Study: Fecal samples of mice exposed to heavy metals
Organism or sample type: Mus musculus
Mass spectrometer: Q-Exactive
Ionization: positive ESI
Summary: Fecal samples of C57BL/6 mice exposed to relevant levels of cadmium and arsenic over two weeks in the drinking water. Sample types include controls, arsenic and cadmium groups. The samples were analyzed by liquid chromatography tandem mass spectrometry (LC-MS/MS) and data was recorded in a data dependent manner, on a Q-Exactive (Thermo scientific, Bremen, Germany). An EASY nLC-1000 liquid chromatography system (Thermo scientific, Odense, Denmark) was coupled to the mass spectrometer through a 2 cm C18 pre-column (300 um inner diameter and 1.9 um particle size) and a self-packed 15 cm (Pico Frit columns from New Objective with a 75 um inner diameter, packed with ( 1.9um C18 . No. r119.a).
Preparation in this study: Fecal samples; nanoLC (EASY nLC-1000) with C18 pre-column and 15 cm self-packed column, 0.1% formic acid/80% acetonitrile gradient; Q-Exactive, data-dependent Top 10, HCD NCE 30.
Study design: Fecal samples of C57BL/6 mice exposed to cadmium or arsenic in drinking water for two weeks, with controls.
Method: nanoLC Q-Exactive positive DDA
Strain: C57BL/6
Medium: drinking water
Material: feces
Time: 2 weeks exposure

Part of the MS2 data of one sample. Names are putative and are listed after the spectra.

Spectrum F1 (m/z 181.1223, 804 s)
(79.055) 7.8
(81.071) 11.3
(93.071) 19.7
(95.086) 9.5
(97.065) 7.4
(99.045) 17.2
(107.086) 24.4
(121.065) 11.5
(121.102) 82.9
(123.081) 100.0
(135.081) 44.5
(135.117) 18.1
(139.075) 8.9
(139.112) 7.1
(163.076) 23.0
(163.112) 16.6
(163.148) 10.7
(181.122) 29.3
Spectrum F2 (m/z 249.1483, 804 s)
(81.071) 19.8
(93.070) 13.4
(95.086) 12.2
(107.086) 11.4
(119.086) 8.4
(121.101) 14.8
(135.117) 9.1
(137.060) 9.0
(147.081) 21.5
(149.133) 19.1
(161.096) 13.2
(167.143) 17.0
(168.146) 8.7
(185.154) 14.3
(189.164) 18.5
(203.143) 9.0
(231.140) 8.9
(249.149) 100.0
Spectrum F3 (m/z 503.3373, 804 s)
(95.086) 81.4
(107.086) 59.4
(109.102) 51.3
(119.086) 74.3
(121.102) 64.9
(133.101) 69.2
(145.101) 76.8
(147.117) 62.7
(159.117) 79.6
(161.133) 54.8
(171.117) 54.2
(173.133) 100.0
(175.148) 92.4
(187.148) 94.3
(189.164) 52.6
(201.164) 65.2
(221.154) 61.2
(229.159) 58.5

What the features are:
F1 (181.1223): Composition C11H17O2+; not identified further.
Fragment ions: 181.122 C11H17O2+ (precursor); 163.112 C11H15O+; 139.112 C9H15O+; 139.075 C8H11O2+; 135.117 C10H15+; 135.081 C9H11O+; 123.081 C8H11O+; 121.102 C9H13+; 121.065 C8H9O+; 107.086 C8H11+; 99.045 C5H7O2+; 97.065 C6H9O+; 95.086 C7H11+; 93.071 C7H9+; 81.071 C6H9+; 79.055 C6H7+
F2 (249.1483): Composition C15H21O3+; not identified further.
Fragment ions: 249.149 C15H21O3+ (precursor); 231.140 C15H19O2+; 203.143 C14H19O+; 167.143 C11H19O+; 161.096 C11H13O+; 149.133 C11H17+; 147.081 C10H11O+; 137.060 C8H9O2+; 135.117 C10H15+; 121.101 C9H13+; 119.086 C9H11+; 107.086 C8H11+; 95.086 C7H11+; 93.070 C7H9+; 81.071 C6H9+
F3 (503.3373): Tentative: ilexgeninA (C30H46O6, [M+H]+), CC1CCC2(C(=O)O)CCC3(C)C(=CCC4C5(C)CCC(O)C(C)(C(=O)O)C5CCC43C)C2C1(C)O, or a close isomer.
Fragment ions: 221.154 C14H21O2+; 201.164 C15H21+; 189.164 C14H21+; 187.148 C14H19+; 175.148 C13H19+; 173.133 C13H17+; 171.117 C13H15+; 161.133 C12H17+; 159.117 C12H15+; 147.117 C11H15+; 145.101 C11H13+; 133.101 C10H13+; 121.102 C9H13+; 119.086 C9H11+; 109.102 C8H13+; 107.086 C8H11+; 95.086 C7H11+
